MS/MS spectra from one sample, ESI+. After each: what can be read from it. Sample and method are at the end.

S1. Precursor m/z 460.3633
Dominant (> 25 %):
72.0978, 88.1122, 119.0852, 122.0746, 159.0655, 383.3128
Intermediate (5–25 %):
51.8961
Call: The ion is C25H50NO6+. Estimated probability 0.98. Observed at 8.0 min. Energy setting: 30.
Peaks: 159.0655 C7H11O4+ | 119.0852 C9H11+

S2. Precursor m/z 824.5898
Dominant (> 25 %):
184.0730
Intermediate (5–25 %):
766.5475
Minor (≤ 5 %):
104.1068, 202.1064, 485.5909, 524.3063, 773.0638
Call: Unassigned. Observed at 8.0 min. Energy setting: 30.

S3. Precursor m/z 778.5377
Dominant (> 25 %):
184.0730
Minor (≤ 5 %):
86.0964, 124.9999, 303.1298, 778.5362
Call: Likely formula C44H76NO8P ([M+H]+, ion C44H77NO8P+). Estimated probability 0.97. Observed at 8.0 min. Energy setting: 30.
Peaks: 778.5362 precursor | 184.0730 C5H15NO4P+ | 86.0964 C5H12N+

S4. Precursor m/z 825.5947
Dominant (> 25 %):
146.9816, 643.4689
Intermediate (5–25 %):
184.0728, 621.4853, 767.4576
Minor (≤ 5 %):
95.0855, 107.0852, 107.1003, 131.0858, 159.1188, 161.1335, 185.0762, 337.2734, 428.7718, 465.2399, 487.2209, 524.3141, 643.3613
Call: Not annotated. Observed at 8.0 min. Energy setting: 30.

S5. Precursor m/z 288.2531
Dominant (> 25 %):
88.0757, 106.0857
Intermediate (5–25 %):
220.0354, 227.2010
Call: Lauryl diethanolamide, CCCCCCCCCCCC(=O)N(CCO)CCO or a close isomer (C16H33NO3, [M+H]+). Class: Fatty Acyls. Estimated probability 0.99. Observed at 8.0 min. Energy setting: 30.
Structure candidates for C16H33NO3 [M+H]+, most likely first: Lauryl diethanolamide, CCCCCCCCCCCC(=O)N(CCO)CCO (16%) | none of these (84%)
Peaks: 227.2010 C14H27O2+ (C2H7NO lost) | 106.0857 C4H12NO2+ | 88.0757 C4H10NO+

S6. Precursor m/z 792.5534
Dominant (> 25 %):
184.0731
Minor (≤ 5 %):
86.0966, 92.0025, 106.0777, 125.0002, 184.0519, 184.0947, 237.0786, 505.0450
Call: The ion is C45H79NO8P+. Estimated probability 0.99. Observed at 8.1 min. Energy setting: 30.
Peaks: 184.0731 C5H15NO4P+ | 86.0966 C5H12N+

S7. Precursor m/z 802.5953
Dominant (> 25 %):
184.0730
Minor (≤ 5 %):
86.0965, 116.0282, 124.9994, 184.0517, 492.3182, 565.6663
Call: Lipid PC 36:2;O (C44H84NO9P, [M+H]+); chains and positions are not fixed. Estimated probability 0.92. Observed at 8.1 min. Energy setting: 30.
Peaks: 184.0730 C5H15NO4P+

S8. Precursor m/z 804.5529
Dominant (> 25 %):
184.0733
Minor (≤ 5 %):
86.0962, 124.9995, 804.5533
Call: Lipid PC 38:7 (C46H78NO8P, [M+H]+); chains and positions are not fixed. Estimated probability 1.00. Observed at 8.1 min. Energy setting: 30.
Peaks: 804.5533 precursor | 184.0733 C5H15NO4P+

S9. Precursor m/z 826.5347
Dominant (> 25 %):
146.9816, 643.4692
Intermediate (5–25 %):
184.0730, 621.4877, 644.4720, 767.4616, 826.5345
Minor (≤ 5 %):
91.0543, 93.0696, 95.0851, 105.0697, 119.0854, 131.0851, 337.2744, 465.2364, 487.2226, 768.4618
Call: Likely formula C46H78NO8P ([M+Na]+, ion C46H78NNaO8P+). Class: Glycerophospholipids. Estimated probability 0.99. Observed at 8.1 min. Energy setting: 30.
Peaks: 826.5345 precursor | 767.4616 C43H69NaO8P+ (C3H9N lost) | 621.4877 C41H65O4+ | 146.9816 C2H5NaO4P+

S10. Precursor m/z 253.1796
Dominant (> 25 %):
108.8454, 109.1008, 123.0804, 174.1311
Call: The ion is C15H25O3+. Estimated probability 0.93. Observed at 8.1 min. Energy setting: 30.
Peaks: 123.0804 C8H11O+ | 109.1008 C8H13+

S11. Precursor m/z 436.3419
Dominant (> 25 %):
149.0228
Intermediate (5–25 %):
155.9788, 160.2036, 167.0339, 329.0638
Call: The ion is C26H46NO4+. Estimated probability 0.94. Observed at 8.1 min. Energy setting: 30.
Structure candidates for C26H42O4 [M+NH4]+, most likely first: Dinonyl phthalate, CCCCCCCCCOC(=O)c1ccccc1C(=O)OCCCCCCCCC (9%) | 2-octadecoxycarbonylbenzoic acid, CCCCCCCCCCCCCCCCCCOC(=O)c1ccccc1C(=O)O (5%) | bis(2-ethylheptyl) benzene-1,2-dicarboxylate, CCCCCC(CC)COC(=O)c1ccccc1C(=O)OCC(CC)CCCCC (4%) | Octyl decyl phthalate, CCCCCCCCCCOC(=O)c1ccccc1C(=O)OCCCCCCCC (3%) | none of these (79%)
Peaks: 167.0339 C8H7O4+ | 149.0228 C8H5O3+

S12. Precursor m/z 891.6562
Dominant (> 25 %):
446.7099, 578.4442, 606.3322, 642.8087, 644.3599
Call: Unassigned. Observed at 8.1 min. Energy setting: 30.

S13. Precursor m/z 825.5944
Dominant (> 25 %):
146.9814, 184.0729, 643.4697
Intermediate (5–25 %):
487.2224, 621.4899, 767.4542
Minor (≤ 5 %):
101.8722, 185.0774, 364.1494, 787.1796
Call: Not annotated. Observed at 8.1 min. Energy setting: 30.

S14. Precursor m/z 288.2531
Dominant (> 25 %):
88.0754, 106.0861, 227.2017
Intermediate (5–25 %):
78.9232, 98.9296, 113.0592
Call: Lauryl diethanolamide, CCCCCCCCCCCC(=O)N(CCO)CCO or a close isomer (C16H33NO3, [M+H]+). Class: Fatty Acyls. Estimated probability 0.97. Observed at 8.1 min. Energy setting: 30.
Structure candidates for C16H33NO3 [M+H]+, most likely first: Lauryl diethanolamide, CCCCCCCCCCCC(=O)N(CCO)CCO (16%) | none of these (84%)
Peaks: 113.0592 C6H9O2+ | 106.0861 C4H12NO2+ | 88.0754 C4H10NO+

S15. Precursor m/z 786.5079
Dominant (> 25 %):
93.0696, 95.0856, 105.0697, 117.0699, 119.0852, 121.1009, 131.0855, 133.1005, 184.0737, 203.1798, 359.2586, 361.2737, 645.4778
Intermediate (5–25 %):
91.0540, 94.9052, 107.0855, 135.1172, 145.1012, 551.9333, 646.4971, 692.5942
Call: The ion is C45H73NO8P+. Estimated probability 1.00. Observed at 8.1 min. Energy setting: 30.
Peaks: 361.2737 C23H37O3+ | 203.1798 C15H23+ | 184.0737 C5H15NO4P+ | 145.1012 C11H13+ | 135.1172 C10H15+ | 133.1005 C10H13+ | 131.0855 C10H11+ | 121.1009 C9H13+ | 119.0852 C9H11+ | 117.0699 C9H9+ | 107.0855 C8H11+ | 105.0697 C8H9+ | 95.0856 C7H11+ | 93.0696 C7H9+ | 91.0540 C7H7+

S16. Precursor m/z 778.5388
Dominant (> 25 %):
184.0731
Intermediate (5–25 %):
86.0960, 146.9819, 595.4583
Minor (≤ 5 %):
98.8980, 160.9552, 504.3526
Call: Lipid PC 36:6 (C44H76NO8P, [M+H]+); chains and positions are not fixed. Estimated probability 0.94. Observed at 8.1 min. Energy setting: 30.
Peaks: 184.0731 C5H15NO4P+ | 86.0960 C5H12N+

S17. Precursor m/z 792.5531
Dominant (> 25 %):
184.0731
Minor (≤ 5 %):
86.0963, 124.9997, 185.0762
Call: Tentative composition C45H79NO8P+. Observed at 8.2 min. Energy setting: 30.
Peaks: 184.0731 C5H15NO4P+

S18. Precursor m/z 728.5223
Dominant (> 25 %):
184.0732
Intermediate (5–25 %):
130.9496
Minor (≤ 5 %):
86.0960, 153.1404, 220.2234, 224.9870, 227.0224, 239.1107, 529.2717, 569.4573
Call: Lipid: PC 32:3 (C40H74NO8P, [M+H]+). Observed at 8.2 min. Energy setting: 30.
Peaks: 184.0732 C5H15NO4P+ | 86.0960 C5H12N+

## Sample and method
Organism or sample type: Caenorhabditis elegans
Instrument: Thermo Orbitrap ID-X Tribrid
Study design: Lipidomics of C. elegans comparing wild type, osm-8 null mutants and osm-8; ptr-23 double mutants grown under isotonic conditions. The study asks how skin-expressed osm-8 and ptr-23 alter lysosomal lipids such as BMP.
Method: positive mode lipidomics, C18
Material: whole worms (day 1 adults)
Medium: NGM plates with OP50, 51 mM NaCl
Genotype: osm-8(dr170) mutant
Time: day 1 adult
Title: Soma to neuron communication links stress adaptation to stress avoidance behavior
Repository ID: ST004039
